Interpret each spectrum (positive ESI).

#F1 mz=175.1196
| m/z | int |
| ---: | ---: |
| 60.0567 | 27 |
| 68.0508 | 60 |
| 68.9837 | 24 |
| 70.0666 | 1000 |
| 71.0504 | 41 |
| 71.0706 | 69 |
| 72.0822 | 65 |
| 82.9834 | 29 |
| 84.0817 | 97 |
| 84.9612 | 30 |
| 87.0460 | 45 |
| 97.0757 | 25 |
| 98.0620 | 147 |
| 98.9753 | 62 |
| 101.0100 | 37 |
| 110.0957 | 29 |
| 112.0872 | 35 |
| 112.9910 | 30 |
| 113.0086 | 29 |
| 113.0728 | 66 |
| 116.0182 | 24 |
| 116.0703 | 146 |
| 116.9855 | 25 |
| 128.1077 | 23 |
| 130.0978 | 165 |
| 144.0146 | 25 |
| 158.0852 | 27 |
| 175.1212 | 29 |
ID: Level 3: C6H14N4O2 | [M+H]+ | Arginine or isomer | N=C(N)NCCCC(N)C(=O)O. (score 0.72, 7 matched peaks). RT 0.3 min.
Peaks: 70.0666 = C4H8N+; 71.0504 = C4H7O+; 72.0822 = C4H10N+; 112.0872 = C5H10N3+ loss of CH5NO2; 130.0978 = C5H12N3O+ loss of CH3NO; 175.1212 = precursor

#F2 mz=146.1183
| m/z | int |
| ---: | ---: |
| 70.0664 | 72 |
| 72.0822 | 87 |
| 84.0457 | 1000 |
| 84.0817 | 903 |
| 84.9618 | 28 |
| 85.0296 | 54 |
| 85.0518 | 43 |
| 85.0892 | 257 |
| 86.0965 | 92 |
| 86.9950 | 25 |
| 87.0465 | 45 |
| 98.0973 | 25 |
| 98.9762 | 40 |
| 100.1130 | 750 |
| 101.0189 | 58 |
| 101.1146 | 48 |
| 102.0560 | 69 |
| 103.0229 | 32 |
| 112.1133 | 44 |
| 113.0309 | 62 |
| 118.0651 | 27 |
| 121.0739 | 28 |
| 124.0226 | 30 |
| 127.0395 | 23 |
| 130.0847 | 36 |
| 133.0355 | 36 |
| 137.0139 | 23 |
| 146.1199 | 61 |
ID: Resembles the [M+H]+ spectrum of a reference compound (CC(O)CNC(C)C(=O)O, m/z 148.0968); the precursor differs by +CH2 -O. Likely C7H15NO2, observed as [M+H]+. The scaffold is a hypothesis. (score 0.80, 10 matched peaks). RT 0.3 min.
Peaks: 70.0664 = C4H8N+ loss of C3H8O2; 72.0822 = C4H10N+ loss of C3H6O2; 84.0457 = C4H6NO+ loss of C3H10O; 84.0817 = C5H10N+ loss of C2H6O2; 86.0965 = C5H12N+ loss of C2H4O2; 100.1130 = C6H14N+ loss of CH2O2; 102.0560 = C4H8NO2+ loss of C3H8; 146.1199 = precursor

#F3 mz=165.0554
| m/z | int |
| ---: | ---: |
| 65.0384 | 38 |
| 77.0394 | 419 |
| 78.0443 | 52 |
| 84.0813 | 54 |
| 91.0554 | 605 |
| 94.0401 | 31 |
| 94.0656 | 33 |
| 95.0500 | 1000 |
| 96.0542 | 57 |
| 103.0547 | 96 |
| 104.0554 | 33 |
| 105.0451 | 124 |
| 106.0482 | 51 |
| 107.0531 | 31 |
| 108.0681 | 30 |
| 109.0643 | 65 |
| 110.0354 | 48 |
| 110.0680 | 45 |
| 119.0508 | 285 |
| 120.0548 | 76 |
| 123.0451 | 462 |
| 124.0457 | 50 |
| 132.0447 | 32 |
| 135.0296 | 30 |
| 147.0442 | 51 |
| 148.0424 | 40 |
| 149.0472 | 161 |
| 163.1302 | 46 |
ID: Ion formula C9H9O3+; adduct and structure open. Estimated probability 1.00. RT 0.4 min.
Peaks: 77.0394 = C6H5+ loss of C3H4O3; 91.0554 = C7H7+ loss of C2H2O3; 95.0500 = C6H7O+ loss of C3H2O2; 103.0547 = C8H7+ loss of CH2O3; 119.0508 = C8H7O+ loss of CH2O2; 123.0451 = C7H7O2+ loss of C2H2O; 147.0442 = C9H7O2+ loss of H2O

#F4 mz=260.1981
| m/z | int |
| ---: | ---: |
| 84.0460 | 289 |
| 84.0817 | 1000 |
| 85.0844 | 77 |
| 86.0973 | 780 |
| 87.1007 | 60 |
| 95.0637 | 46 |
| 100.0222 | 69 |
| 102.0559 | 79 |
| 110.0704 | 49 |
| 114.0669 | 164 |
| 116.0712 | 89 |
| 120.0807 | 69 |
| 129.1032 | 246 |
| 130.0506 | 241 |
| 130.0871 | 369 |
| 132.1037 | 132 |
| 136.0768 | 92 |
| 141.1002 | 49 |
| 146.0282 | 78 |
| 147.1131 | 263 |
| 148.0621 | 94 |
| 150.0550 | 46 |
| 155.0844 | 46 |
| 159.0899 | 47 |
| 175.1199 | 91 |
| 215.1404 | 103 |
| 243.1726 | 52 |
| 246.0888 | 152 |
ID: Likely formula C12H25N3O3 ([M+H]+, ion C12H26N3O3+). Estimated probability 0.97. RT 0.4 min.
Ranked candidates for C12H25N3O3 [M+H]+: isoleucyl-lysine, CCC(C)C(N)C(=O)NC(CCCCN)C(=O)O: 0.06; leucyllysine, CC(C)CC(N)C(=O)NC(CCCCN)C(=O)O: 0.06; Lysyl-Isoleucine, CCC(C)C(NC(=O)C(N)CCCCN)C(=O)O: 0.04; not listed: 0.84
Peaks: 84.0460 = C4H6NO+; 84.0817 = C5H10N+; 86.0973 = C5H12N+; 102.0559 = C4H8NO2+; 114.0669 = C4H8N3O+; 116.0712 = C5H10NO2+; 120.0807 = C8H10N+; 129.1032 = C6H13N2O+; 130.0506 = C5H8NO3+; 130.0871 = C6H12NO2+; 132.1037 = C6H14NO2+; 136.0768 = C8H10NO+; 147.1131 = C6H15N2O2+; 215.1404 = C10H19N2O3+ loss of C2H7N; 243.1726 = C12H23N2O3+ loss of NH3

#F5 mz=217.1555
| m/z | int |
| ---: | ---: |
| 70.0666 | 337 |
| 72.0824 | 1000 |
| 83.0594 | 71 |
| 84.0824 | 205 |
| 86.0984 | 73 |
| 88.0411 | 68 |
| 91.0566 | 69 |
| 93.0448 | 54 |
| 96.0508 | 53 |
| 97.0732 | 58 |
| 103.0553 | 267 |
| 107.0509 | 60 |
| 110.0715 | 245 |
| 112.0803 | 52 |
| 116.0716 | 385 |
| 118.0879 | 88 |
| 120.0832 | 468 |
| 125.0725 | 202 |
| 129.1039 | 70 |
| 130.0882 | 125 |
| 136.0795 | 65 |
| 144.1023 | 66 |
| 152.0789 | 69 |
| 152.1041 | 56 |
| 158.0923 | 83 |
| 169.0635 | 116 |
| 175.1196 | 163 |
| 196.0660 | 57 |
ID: Likely formula C10H20N2O3 ([M+H]+, ion C10H21N2O3+). Estimated probability 0.93. RT 0.6 min.
Peaks: 70.0666 = C4H8N+; 72.0824 = C4H10N+; 84.0824 = C5H10N+; 88.0411 = C3H6NO2+; 93.0448 = C5H5N2+; 103.0553 = C8H7+; 107.0509 = C7H7O+; 116.0716 = C5H10NO2+; 118.0879 = C5H12NO2+ loss of C5H9NO; 129.1039 = C6H13N2O+ loss of C4H8O2; 130.0882 = C6H12NO2+ loss of C4H9NO; 144.1023 = C7H14NO2+ loss of C3H7NO

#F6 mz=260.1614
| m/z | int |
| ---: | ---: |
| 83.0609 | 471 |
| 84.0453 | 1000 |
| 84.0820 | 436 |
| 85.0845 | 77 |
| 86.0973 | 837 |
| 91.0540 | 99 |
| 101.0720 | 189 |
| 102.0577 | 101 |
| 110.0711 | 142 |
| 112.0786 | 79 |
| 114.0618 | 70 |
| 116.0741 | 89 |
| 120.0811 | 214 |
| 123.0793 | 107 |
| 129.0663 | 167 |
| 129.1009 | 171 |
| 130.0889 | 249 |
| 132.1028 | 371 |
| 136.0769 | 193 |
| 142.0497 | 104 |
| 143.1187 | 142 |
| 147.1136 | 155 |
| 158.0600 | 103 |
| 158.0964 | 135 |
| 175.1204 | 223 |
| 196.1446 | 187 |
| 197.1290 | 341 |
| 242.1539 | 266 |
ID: Likely formula C11H21N3O4 ([M+H]+, ion C11H22N3O4+). Estimated probability 0.97. RT 0.7 min.
Peaks: 83.0609 = C4H7N2+; 84.0453 = C4H6NO+; 84.0820 = C5H10N+; 86.0973 = C5H12N+; 91.0540 = C7H7+; 101.0720 = C4H9N2O+; 110.0711 = C5H8N3+; 120.0811 = C8H10N+; 123.0793 = C6H9N3+•; 129.0663 = C5H9N2O2+; 132.1028 = C6H14NO2+; 136.0769 = C8H10NO+; 143.1187 = C7H15N2O+; 147.1136 = C6H15N2O2+; 196.1446 = C10H18N3O+ loss of CH2O2 + H2O; 197.1290 = C10H17N2O2+ loss of CH5NO2

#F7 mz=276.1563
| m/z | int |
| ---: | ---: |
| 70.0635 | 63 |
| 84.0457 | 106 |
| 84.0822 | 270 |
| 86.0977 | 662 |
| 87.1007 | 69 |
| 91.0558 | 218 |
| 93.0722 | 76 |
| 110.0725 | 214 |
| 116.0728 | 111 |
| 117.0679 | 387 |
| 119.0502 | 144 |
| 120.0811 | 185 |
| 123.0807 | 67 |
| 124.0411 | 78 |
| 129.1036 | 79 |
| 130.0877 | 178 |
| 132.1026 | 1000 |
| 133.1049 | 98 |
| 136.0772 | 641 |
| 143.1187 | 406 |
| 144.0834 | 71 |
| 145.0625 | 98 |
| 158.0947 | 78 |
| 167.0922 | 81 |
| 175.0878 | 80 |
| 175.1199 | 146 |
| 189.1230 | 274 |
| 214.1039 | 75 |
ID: Likely formula C11H21N3O5 ([M+H]+, ion C11H22N3O5+). Estimated probability 0.95. RT 1.0 min.
Ranked candidates for C11H21N3O5 [M+H]+: Ser-Gly-Ile, CCC(C)C(NC(=O)CNC(=O)C(N)CO)C(=O)O: 0.11; Ser-Gly-Leu, CC(C)CC(NC(=O)CNC(=O)C(N)CO)C(=O)O: 0.08; not listed: 0.81
Peaks: 84.0457 = C4H6NO+; 84.0822 = C5H10N+; 86.0977 = C5H12N+; 91.0558 = C7H7+; 110.0725 = C5H8N3+; 119.0502 = C8H7O+; 120.0811 = C8H10N+; 123.0807 = C8H11O+; 124.0411 = C6H6NO2+; 129.1036 = C6H13N2O+; 130.0877 = C6H12NO2+; 132.1026 = C6H14NO2+; 136.0772 = C8H10NO+; 143.1187 = C7H15N2O+; 145.0625 = C5H9N2O3+; 167.0922 = C6H15O5+; 175.0878 = C10H11N2O+

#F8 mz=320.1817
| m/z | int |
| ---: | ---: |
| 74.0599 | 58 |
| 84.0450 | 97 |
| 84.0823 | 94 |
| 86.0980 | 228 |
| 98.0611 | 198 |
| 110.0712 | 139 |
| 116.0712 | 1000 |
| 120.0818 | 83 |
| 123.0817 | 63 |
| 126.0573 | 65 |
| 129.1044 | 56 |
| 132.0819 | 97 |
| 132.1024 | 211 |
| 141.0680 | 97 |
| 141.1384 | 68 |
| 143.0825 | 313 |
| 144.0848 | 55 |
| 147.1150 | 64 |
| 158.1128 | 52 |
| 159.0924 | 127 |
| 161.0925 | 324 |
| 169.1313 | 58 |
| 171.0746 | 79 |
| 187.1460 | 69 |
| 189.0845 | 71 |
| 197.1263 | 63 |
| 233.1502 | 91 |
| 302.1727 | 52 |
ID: Likely formula C13H25N3O6 ([M+H]+, ion C13H26N3O6+). Likely class: Carboxylic acids and derivatives. Estimated probability 0.96. RT 1.1 min.
Ranked candidates for C13H25N3O6 [M+H]+: Ser-Thr-Ile, CCC(C)C(NC(=O)C(NC(=O)C(N)CO)C(C)O)C(=O)O: 0.10; Ser-Thr-Leu, CC(C)CC(NC(=O)C(NC(=O)C(N)CO)C(C)O)C(=O)O: 0.10; not listed: 0.80
Peaks: 74.0599 = C3H8NO+; 84.0450 = C4H6NO+; 84.0823 = C5H10N+; 86.0980 = C5H12N+; 98.0611 = C5H8NO+; 110.0712 = C5H8N3+; 116.0712 = C5H10NO2+; 120.0818 = C8H10N+; 123.0817 = C8H11O+; 132.0819 = C9H10N+; 132.1024 = C6H14NO2+; 141.0680 = C6H9N2O2+; 143.0825 = C6H11N2O2+; 147.1150 = C6H15N2O2+; 159.0924 = C10H11N2+; 161.0925 = C6H13N2O3+; 187.1460 = C9H19N2O2+; 233.1502 = C10H21N2O4+ loss of C3H5NO2; 302.1727 = C13H24N3O5+ loss of H2O

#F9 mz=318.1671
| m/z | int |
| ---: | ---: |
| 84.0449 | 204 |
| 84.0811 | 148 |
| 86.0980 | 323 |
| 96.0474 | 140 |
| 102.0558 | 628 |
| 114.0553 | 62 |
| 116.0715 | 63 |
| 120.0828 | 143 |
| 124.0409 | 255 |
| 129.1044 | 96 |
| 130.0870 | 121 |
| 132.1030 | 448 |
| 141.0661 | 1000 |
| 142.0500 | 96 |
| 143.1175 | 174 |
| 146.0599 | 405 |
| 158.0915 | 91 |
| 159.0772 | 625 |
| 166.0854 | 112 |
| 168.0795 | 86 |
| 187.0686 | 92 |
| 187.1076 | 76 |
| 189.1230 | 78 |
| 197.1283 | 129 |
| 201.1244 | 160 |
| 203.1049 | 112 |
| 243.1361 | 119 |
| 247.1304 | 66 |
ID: Likely formula C13H23N3O6 ([M+H]+, ion C13H24N3O6+). Estimated probability 0.97. RT 1.2 min.
Ranked candidates for C13H23N3O6 [M+H]+: Gly-Glu-Leu, CC(C)CC(NC(=O)C(CCC(=O)O)NC(=O)CN)C(=O)O: 0.12; Gly-Glu-Ile, CCC(C)C(NC(=O)C(CCC(=O)O)NC(=O)CN)C(=O)O: 0.08; not listed: 0.80
Peaks: 84.0449 = C4H6NO+; 84.0811 = C5H10N+; 86.0980 = C5H12N+; 102.0558 = C4H8NO2+; 114.0553 = C5H8NO2+; 116.0715 = C5H10NO2+; 124.0409 = C6H6NO2+; 130.0870 = C6H12NO2+; 132.1030 = C6H14NO2+; 141.0661 = C6H9N2O2+; 142.0500 = C6H8NO3+; 159.0772 = C6H11N2O3+; 201.1244 = C9H17N2O3+; 203.1049 = C8H15N2O4+; 243.1361 = C11H19N2O4+ loss of C2H5NO2; 247.1304 = C10H19N2O5+ loss of C3H5NO

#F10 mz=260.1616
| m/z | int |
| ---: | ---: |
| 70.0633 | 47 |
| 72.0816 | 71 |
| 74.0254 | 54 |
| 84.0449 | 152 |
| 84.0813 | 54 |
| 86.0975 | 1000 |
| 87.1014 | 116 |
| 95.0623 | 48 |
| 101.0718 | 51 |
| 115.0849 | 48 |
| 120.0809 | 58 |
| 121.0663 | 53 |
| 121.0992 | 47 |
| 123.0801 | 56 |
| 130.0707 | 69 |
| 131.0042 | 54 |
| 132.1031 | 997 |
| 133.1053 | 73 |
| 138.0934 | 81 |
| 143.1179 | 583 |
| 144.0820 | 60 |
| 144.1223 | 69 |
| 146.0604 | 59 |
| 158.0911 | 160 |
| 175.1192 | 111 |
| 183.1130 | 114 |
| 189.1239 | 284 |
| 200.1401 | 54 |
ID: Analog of Gly-Ile (CCC(C)C(NC(=O)CN)C(=O)O); mass difference +71.0371, +C3H5NO. That gives C11H21N3O4 ([M+H]+). The scaffold is a hypothesis. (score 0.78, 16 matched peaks). RT 1.4 min.
Peaks: 72.0816 = C4H10N+; 84.0449 = C4H6NO+; 84.0813 = C5H10N+; 86.0975 = C5H12N+; 120.0809 = C8H10N+; 132.1031 = C6H14NO2+; 143.1179 = C7H15N2O+; 146.0604 = C9H8NO+; 189.1239 = C8H17N2O3+ loss of C3H5NO; 200.1401 = C9H18N3O2+ loss of C2H4O2

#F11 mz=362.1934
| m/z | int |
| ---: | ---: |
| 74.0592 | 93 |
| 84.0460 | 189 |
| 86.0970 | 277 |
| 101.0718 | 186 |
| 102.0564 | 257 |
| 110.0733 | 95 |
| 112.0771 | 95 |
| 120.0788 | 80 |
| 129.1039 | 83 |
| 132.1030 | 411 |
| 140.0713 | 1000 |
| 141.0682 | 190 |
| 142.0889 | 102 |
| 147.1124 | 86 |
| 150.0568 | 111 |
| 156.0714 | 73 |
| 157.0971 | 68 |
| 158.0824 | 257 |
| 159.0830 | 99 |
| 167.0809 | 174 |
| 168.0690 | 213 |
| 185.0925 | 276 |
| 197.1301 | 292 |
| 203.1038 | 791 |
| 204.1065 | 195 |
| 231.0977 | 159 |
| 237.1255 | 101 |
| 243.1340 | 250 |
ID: Likely formula C15H27N3O7 ([M+H]+, ion C15H28N3O7+). Estimated probability 0.94. RT 1.8 min.
Ranked candidates for C15H27N3O7 [M+H]+: Thr-Glu-Leu, CC(C)CC(NC(=O)C(CCC(=O)O)NC(=O)C(N)C(C)O)C(=O)O: 0.16; Thr-Glu-Ile, CCC(C)C(NC(=O)C(CCC(=O)O)NC(=O)C(N)C(C)O)C(=O)O: 0.14; not listed: 0.70
Peaks: 84.0460 = C4H6NO+; 86.0970 = C5H12N+; 101.0718 = C4H9N2O+; 102.0564 = C4H8NO2+; 112.0771 = C6H10NO+; 129.1039 = C6H13N2O+; 132.1030 = C6H14NO2+; 140.0713 = C7H10NO2+; 150.0568 = C8H8NO2+; 158.0824 = C7H12NO3+; 168.0690 = C11H8N2+•; 185.0925 = C8H13N2O3+; 197.1301 = C10H17N2O2+; 203.1038 = C8H15N2O4+; 237.1255 = C12H17N2O3+

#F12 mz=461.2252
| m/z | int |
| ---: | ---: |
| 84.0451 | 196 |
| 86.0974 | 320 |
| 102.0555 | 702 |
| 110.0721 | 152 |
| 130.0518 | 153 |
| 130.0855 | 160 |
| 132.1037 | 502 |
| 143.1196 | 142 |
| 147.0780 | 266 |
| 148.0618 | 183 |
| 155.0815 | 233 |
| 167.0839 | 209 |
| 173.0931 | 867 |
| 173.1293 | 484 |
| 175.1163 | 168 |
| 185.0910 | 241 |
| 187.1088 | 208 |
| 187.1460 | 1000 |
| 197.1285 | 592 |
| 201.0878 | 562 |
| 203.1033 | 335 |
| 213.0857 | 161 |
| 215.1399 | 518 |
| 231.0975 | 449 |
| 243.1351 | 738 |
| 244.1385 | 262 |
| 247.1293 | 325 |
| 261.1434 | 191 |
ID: Likely formula C19H32N4O9 ([M+H]+, ion C19H33N4O9+). Estimated probability 0.93. RT 2.4 min.
Peaks: 84.0451 = C4H6NO+; 86.0974 = C5H12N+; 102.0555 = C4H8NO2+; 110.0721 = C5H8N3+; 130.0518 = C5H8NO3+; 132.1037 = C6H14NO2+; 143.1196 = C7H15N2O+; 147.0780 = C5H11N2O3+; 148.0618 = C5H10NO4+; 173.0931 = C7H13N2O3+; 173.1293 = C8H17N2O2+; 187.1088 = C8H15N2O3+; 187.1460 = C9H19N2O2+; 201.0878 = C8H13N2O4+; 203.1033 = C8H15N2O4+; 215.1399 = C10H19N2O3+; 243.1351 = C11H19N2O4+; 247.1293 = C10H19N2O5+

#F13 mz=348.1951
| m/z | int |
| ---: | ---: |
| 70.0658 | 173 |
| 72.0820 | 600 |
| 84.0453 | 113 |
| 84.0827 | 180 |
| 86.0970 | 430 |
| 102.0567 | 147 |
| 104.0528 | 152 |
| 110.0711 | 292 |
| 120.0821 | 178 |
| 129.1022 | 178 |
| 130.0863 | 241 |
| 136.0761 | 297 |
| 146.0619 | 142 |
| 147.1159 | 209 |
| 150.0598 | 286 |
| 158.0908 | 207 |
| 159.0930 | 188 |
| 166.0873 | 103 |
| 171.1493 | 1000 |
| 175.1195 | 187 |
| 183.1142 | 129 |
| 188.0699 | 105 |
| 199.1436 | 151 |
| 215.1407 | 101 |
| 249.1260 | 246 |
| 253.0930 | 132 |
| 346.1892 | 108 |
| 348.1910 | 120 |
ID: Likely formula C15H29N3O4S ([M+H]+, ion C15H30N3O4S+). Estimated probability 0.94. RT 2.5 min.
Ranked candidates for C15H29N3O4S [M+H]+: Val-Val-Met, CSCCC(NC(=O)C(NC(=O)C(N)C(C)C)C(C)C)C(=O)O: 0.47; not listed: 0.53
Peaks: 70.0658 = C4H8N+; 72.0820 = C4H10N+; 84.0453 = C4H6NO+; 86.0970 = C5H12N+; 102.0567 = C4H8NO2+; 104.0528 = C4H10NS+; 110.0711 = C5H8N3+; 120.0821 = C8H10N+; 129.1022 = C6H13N2O+; 130.0863 = C6H12NO2+; 136.0761 = C8H10NO+; 146.0619 = C9H8NO+; 150.0598 = C5H12NO2S+; 159.0930 = C10H11N2+; 166.0873 = C9H12NO2+; 171.1493 = C9H19N2O+; 183.1142 = C9H15N2O2+; 215.1407 = C10H19N2O3+

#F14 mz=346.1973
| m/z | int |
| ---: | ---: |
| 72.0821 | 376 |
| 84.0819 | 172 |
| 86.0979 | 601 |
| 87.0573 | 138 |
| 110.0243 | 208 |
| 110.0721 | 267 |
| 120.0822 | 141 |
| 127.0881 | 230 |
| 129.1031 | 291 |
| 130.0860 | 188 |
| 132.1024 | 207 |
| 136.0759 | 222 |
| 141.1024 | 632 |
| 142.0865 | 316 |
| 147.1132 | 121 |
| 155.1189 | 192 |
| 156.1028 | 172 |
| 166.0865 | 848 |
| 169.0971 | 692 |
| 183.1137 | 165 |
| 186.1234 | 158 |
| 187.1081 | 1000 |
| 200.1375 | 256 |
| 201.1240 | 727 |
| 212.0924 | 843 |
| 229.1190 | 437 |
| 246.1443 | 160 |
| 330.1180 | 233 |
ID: Likely formula C15H27N3O6 ([M+H]+, ion C15H28N3O6+). Estimated probability 0.94. RT 2.8 min.
Peaks: 72.0821 = C4H10N+; 84.0819 = C5H10N+; 86.0979 = C5H12N+; 110.0243 = C5H4NO2+; 110.0721 = C5H8N3+; 120.0822 = C8H10N+; 127.0881 = C6H11N2O+; 129.1031 = C6H13N2O+; 132.1024 = C6H14NO2+; 136.0759 = C8H10NO+; 141.1024 = C7H13N2O+; 142.0865 = C7H12NO2+; 147.1132 = C6H15N2O2+; 155.1189 = C8H15N2O+; 156.1028 = C8H14NO2+; 166.0865 = C9H12NO2+; 183.1137 = C9H15N2O2+; 187.1081 = C8H15N2O3+; 201.1240 = C9H17N2O3+; 212.0924 = C10H14NO4+; 229.1190 = C10H17N2O4+

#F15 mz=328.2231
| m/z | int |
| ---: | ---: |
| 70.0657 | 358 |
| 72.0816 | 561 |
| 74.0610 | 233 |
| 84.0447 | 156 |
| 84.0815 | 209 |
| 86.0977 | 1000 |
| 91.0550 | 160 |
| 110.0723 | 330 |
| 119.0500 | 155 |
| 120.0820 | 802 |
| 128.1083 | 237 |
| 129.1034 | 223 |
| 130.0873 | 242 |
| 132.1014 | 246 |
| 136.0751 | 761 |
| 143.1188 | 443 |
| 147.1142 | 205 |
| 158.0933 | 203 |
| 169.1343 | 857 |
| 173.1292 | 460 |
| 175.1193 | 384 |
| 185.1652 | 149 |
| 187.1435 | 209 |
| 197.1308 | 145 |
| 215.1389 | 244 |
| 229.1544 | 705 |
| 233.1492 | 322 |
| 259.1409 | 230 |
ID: Likely formula C16H29N3O4 ([M+H]+, ion C16H30N3O4+). Estimated probability 0.94. RT 2.9 min.
Ranked candidates for C16H29N3O4 [M+H]+: Pro-Val-Ile, CCC(C)C(NC(=O)C(NC(=O)C1CCCN1)C(C)C)C(=O)O: 0.20; not listed: 0.80
Peaks: 70.0657 = C4H8N+; 72.0816 = C4H10N+; 74.0610 = C3H8NO+; 84.0447 = C4H6NO+; 84.0815 = C5H10N+; 86.0977 = C5H12N+; 91.0550 = C7H7+; 110.0723 = C5H8N3+; 119.0500 = C8H7O+; 120.0820 = C8H10N+; 128.1083 = C7H14NO+; 129.1034 = C6H13N2O+; 130.0873 = C6H12NO2+; 143.1188 = C7H15N2O+; 147.1142 = C6H15N2O2+; 158.0933 = C6H12N3O2+; 169.1343 = C9H17N2O+; 173.1292 = C8H17N2O2+; 185.1652 = C10H21N2O+; 197.1308 = C10H17N2O2+

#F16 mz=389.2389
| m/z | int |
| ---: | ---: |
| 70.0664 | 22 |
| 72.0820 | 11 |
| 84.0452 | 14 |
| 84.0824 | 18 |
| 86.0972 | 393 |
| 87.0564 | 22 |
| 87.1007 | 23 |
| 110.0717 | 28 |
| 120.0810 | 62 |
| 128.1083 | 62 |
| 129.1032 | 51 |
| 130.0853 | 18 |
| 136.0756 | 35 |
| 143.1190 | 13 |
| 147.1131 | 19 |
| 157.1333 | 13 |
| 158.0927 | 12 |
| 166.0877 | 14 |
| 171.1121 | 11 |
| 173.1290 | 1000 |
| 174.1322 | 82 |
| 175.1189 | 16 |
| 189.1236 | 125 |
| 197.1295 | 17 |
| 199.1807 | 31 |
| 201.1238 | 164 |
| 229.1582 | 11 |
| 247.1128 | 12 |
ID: Likely formula C17H32N4O6 ([M+H]+, ion C17H33N4O6+). Estimated probability 0.95. RT 3.1 min.
Ranked candidates for C17H32N4O6 [M+H]+: CC(C)CC(NC(=O)C(N)CO)C(=O)NC(CC(C)C)C(=O)NCC(=O)O (in silico): 0.12; CCC(C)C(NC(=O)C(N)CO)C(=O)NC(CC(C)C)C(=O)NCC(=O)O (in silico): 0.03; not listed: 0.85
Peaks: 86.0972 = C5H12N+; 120.0810 = C8H10N+; 128.1083 = C7H14NO+; 129.1032 = C6H13N2O+; 173.1290 = C8H17N2O2+; 189.1236 = C8H17N2O3+; 201.1238 = C9H17N2O3+

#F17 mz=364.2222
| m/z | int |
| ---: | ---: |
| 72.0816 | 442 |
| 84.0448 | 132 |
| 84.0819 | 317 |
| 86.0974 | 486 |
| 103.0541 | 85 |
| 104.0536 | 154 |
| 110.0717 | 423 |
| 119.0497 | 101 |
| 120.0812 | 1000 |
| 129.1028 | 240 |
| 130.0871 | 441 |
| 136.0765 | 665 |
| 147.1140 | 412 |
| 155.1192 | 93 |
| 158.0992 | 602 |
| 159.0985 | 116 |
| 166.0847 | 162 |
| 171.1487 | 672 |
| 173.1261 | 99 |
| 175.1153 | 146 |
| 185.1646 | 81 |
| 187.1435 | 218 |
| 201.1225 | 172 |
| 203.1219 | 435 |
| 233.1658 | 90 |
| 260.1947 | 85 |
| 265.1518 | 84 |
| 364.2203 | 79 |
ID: [M+Na]+ of C17H31N3O4: diprotin A, CCC(C)C(N)C(=O)N1CCCC1C(=O)NC(C(=O)O)C(C)CC, or an isomer much like it. Another ion of the same compound would help confirm this. Estimated probability 0.91. RT 3.3 min.
Peaks: 72.0816 = C4H10N+; 84.0448 = C4H6NO+; 84.0819 = C5H10N+; 86.0974 = C5H12N+; 103.0541 = C8H7+; 110.0717 = C5H8N3+; 119.0497 = C8H7O+; 120.0812 = C8H10N+; 129.1028 = C6H13N2O+; 130.0871 = C6H12NO2+; 136.0765 = C8H10NO+; 147.1140 = C6H15N2O2+; 155.1192 = C8H15N2O+; 166.0847 = C7H13NNaO2+; 201.1225 = C7H18N2NaO3+

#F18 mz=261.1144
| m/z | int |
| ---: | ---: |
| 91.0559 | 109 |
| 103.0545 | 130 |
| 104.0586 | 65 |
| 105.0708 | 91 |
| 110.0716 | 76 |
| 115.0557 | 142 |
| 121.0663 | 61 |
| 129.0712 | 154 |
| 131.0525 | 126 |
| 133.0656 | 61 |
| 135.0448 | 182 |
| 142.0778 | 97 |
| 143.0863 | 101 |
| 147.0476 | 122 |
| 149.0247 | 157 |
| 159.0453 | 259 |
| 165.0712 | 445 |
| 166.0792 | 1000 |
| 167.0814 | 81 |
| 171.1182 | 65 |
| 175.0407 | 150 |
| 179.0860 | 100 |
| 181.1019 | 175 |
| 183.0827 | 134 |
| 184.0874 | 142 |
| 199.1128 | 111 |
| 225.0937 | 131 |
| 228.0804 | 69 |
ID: Ion formula C15H17O4+; adduct and structure open. Estimated probability 0.98. RT 3.9 min.
Peaks: 91.0559 = C7H7+; 103.0545 = C8H7+; 105.0708 = C8H9+; 115.0557 = C9H7+; 121.0663 = C8H9O+; 129.0712 = C10H9+; 133.0656 = C9H9O+; 135.0448 = C8H7O2+; 143.0863 = C11H11+; 149.0247 = C8H5O3+; 159.0453 = C10H7O2+; 165.0712 = C13H9+ loss of C2H8O4; 166.0792 = C13H10+•; 171.1182 = C13H15+ loss of C2H2O4; 175.0407 = C10H7O3+ loss of C5H10O; 179.0860 = C14H11+ loss of CH6O4; 181.1019 = C14H13+ loss of CH4O4; 183.0827 = C13H11O+ loss of C2H6O3; 199.1128 = C14H15O+ loss of CH2O3; 225.0937 = C15H13O2+ loss of 2 H2O

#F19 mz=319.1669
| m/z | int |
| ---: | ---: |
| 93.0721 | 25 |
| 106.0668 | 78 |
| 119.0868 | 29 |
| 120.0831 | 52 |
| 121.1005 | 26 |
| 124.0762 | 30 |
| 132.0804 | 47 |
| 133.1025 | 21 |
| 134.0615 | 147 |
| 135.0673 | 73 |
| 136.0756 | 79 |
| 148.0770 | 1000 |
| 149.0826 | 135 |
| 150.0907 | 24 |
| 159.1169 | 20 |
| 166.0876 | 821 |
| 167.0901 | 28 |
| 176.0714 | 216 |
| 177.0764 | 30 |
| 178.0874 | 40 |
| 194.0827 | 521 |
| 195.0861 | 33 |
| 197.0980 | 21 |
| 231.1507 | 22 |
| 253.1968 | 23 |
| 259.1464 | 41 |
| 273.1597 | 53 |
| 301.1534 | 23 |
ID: Likely formula C17H22N2O4 ([M+H]+, ion C17H23N2O4+). Estimated probability 0.87. RT 4.0 min.
Peaks: 106.0668 = C7H8N+; 134.0615 = C8H8NO+; 136.0756 = C8H10NO+; 148.0770 = C9H10NO+; 166.0876 = C9H12NO2+; 176.0714 = C10H10NO2+; 178.0874 = C10H12NO2+; 194.0827 = C10H12NO3+; 259.1464 = C15H19N2O2+ loss of C2H4O2

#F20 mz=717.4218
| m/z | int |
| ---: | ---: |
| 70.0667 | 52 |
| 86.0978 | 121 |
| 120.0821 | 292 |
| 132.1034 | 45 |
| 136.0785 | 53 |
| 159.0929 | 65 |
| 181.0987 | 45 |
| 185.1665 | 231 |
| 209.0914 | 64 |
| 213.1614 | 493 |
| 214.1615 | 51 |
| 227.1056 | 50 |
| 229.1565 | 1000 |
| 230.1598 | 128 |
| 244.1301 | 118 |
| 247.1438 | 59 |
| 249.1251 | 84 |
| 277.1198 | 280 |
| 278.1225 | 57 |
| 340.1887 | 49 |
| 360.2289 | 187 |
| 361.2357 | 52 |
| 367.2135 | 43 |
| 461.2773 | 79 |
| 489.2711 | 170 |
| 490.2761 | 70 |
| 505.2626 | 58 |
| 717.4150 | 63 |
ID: Likely formula C36H56N6O9 ([M+H]+, ion C36H57N6O9+). Estimated probability 0.98. RT 4.1 min.
Peaks: 70.0667 = C4H8N+; 86.0978 = C5H12N+; 120.0821 = C8H10N+; 132.1034 = C6H14NO2+; 159.0929 = C10H11N2+; 181.0987 = C9H13N2O2+; 185.1665 = C10H21N2O+; 213.1614 = C11H21N2O2+; 214.1615 = C15H20N+; 229.1565 = C11H21N2O3+; 244.1301 = C10H18N3O4+; 249.1251 = C13H17N2O3+; 340.1887 = C16H26N3O5+; 505.2626 = C20H37N6O9+; 717.4150 = precursor

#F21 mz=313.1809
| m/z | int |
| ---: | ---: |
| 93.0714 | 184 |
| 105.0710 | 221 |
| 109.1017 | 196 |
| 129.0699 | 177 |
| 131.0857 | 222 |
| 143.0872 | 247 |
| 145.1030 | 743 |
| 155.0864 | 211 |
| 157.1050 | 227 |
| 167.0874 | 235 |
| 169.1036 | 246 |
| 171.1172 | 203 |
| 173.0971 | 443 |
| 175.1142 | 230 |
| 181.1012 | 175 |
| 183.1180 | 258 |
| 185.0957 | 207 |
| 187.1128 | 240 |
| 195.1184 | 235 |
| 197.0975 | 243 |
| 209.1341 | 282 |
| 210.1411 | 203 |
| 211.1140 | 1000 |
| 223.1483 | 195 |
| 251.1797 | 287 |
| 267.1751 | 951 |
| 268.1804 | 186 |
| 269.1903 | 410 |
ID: Ion formula C20H25O3+; adduct and structure open. Estimated probability 1.00. RT 4.4 min.
Peaks: 93.0714 = C7H9+; 105.0710 = C8H9+; 109.1017 = C8H13+; 129.0699 = C10H9+; 131.0857 = C10H11+; 143.0872 = C11H11+; 145.1030 = C11H13+; 155.0864 = C12H11+; 167.0874 = C13H11+; 169.1036 = C13H13+; 171.1172 = C13H15+; 173.0971 = C12H13O+; 175.1142 = C12H15O+; 183.1180 = C14H15+; 187.1128 = C13H15O+; 195.1184 = C15H15+; 197.0975 = C14H13O+; 209.1341 = C16H17+; 210.1411 = C16H18+•; 211.1140 = C15H15O+; 223.1483 = C17H19+ loss of C3H6O3; 251.1797 = C19H23+ loss of CH2O3; 267.1751 = C19H23O+ loss of CH2O2; 269.1903 = C19H25O+ loss of CO2

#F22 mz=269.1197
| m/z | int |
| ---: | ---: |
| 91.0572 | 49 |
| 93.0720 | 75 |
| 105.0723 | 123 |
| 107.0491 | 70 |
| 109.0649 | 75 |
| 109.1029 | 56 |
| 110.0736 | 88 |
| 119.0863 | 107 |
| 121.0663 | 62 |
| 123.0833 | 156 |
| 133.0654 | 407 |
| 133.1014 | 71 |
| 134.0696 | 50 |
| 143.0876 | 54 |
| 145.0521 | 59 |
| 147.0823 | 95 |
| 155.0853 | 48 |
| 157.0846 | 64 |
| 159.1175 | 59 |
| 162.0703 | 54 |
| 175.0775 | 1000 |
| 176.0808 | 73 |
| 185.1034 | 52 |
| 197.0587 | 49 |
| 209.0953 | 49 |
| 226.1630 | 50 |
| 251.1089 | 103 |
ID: Ion formula C17H17O3+; adduct and structure open. Estimated probability 1.00. RT 4.5 min.
Ranked candidates for C17H18O4 [M+H-H2O]+: Diphenolic acid, CC(CCC(=O)O)(c1ccc(O)cc1)c1ccc(O)cc1: 0.30; not listed: 0.70
Peaks: 107.0491 = C7H7O+; 109.0649 = C7H9O+; 119.0863 = C9H11+; 121.0663 = C8H9O+; 133.0654 = C9H9O+; 133.1014 = C10H13+; 143.0876 = C11H11+; 147.0823 = C10H11O+; 175.0775 = C11H11O2+ loss of C6H6O; 251.1089 = C17H15O2+ loss of H2O

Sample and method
Species: Mus musculus
Mass spectrometer: maXis
Preparation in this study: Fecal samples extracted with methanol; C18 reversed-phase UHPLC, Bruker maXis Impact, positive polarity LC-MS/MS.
Extract: methanol
Material: feces
Method: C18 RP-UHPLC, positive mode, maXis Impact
Project: SEED Mouse Fecal
Tags: mouse, fecal, SEED
